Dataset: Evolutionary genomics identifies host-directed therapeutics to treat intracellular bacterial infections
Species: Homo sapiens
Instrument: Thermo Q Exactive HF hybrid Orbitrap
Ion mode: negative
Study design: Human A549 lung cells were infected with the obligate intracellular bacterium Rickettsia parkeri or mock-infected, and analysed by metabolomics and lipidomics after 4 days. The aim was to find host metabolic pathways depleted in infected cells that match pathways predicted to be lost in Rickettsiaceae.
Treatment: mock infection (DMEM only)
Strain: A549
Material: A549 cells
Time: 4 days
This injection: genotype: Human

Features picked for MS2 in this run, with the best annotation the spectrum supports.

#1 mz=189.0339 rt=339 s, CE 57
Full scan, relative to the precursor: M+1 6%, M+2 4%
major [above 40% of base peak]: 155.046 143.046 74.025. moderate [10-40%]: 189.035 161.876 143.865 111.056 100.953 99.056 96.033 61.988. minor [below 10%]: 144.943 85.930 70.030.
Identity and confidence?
Composition C6H9N2O3S-; not identified further. Likely class: Carboxylic acids and derivatives.
Peak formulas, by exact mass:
- 70.030 C3H4NO-
- 74.025 C2H4NO2-
- 96.033 C4H4N2O-•
- 99.056 C4H7N2O- loss of C2H2O2S
- 111.056 C5H7N2O- loss of CH2O2S
- 143.046 C5H7N2O3- loss of CH2S
- 155.046 C6H7N2O3- loss of H2S
- 189.035 C6H9N2O3S- (precursor)

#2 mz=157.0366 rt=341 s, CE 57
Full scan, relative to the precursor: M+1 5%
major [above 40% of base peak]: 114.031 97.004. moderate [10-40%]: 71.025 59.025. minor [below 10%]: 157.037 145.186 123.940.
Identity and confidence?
C4H6N4O3, seen as [M-H]-; assigned to Allantoin, NC(=O)NC1N=C(O)N=C1O. Likely class: Azoles.
Peak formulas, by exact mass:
- 71.025 C2H3N2O- loss of C2H2N2O2
- 97.004 C3HN2O2- loss of CH4N2O
- 114.031 C3H4N3O2- loss of HNCO
- 157.037 C4H5N4O3- (precursor)
Possible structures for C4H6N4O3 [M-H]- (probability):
- Allantoin, NC(=O)NC1N=C(O)N=C1O: 96%
- not listed: 4%

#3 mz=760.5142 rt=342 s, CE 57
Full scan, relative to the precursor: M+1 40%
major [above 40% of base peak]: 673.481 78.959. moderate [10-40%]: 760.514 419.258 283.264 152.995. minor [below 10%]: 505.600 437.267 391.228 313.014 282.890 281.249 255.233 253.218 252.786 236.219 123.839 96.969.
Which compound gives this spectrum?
Level 3: PS 34:1 | C40H76NO10P | [M-H]-. Sum composition; the individual chains are not resolved.
Peak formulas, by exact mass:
- 78.959 O3P-
- 152.995 C3H6O5P-
- 253.218 C16H29O2-
- 255.233 C16H31O2-
- 281.249 C18H33O2-
- 283.264 C18H35O2-
- 437.267 C21H42O7P-
- 673.481 C37H70O8P- loss of C3H5NO2
- 760.514 C40H75NO10P- (precursor)

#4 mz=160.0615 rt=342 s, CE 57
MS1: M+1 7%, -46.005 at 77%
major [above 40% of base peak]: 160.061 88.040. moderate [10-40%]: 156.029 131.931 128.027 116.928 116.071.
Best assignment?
Composition C6H10NO4-; not identified further. Likely class: Carboxylic acids and derivatives.
Peak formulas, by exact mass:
- 88.040 C3H6NO2- loss of C3H4O2
- 116.071 C5H10NO2- loss of CO2
- 160.061 C6H10NO4- (precursor)

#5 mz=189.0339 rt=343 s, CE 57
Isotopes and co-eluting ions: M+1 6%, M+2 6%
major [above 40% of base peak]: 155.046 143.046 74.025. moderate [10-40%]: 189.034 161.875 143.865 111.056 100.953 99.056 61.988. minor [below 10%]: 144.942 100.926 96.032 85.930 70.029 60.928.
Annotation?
Composition C6H9N2O3S-; not identified further. Likely class: Carboxylic acids and derivatives.
Peak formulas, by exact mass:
- 70.029 C3H4NO-
- 74.025 C2H4NO2-
- 99.056 C4H7N2O- loss of C2H2O2S
- 111.056 C5H7N2O- loss of CH2O2S
- 143.046 C5H7N2O3- loss of CH2S
- 155.046 C6H7N2O3- loss of H2S
- 189.034 C6H9N2O3S- (precursor)

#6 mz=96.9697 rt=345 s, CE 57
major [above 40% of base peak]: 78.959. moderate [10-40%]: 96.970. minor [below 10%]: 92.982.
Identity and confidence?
Composition H2O4P-; not identified further. May be an in-source fragment.
Peak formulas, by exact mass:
- 78.959 O3P- loss of H2O
- 96.970 H2O4P- (precursor)

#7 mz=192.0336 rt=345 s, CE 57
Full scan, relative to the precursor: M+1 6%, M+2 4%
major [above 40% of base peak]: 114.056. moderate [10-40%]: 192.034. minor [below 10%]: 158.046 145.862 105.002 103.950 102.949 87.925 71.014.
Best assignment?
C6H10NO4S-; most likely C6H11NO4S as [M-H]-. No structure assigned. Likely class: Carboxylic acids and derivatives.
Peak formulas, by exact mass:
- 71.014 C3H3O2-
- 114.056 C5H8NO2- loss of CH2O2S
- 158.046 C6H8NO4- loss of H2S
- 192.034 C6H10NO4S- (precursor)
Possible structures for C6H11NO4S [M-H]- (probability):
- 2-(1-carboxyethylamino)-3-sulfanylpropanoic acid, CC(NC(CS)C(=O)O)C(=O)O: 16%
- 2-(2-sulfanylethylamino)butanedioic acid, O=C(O)CC(NCCS)C(=O)O: 5%
- not listed: 79%

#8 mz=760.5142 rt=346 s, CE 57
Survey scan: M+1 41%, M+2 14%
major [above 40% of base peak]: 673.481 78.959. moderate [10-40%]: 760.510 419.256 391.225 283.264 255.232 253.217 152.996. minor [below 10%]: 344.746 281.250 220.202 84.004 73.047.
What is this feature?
Lipid: PS 16:1_18:0 (C40H76NO10P, [M-H]-).
Peak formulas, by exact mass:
- 78.959 O3P-
- 152.996 C3H6O5P-
- 253.217 C16H29O2-
- 283.264 C18H35O2-
- 391.225 C19H36O6P-
- 419.256 C21H40O6P-
- 673.481 C37H70O8P- loss of C3H5NO2
- 760.510 C40H75NO10P- (precursor)
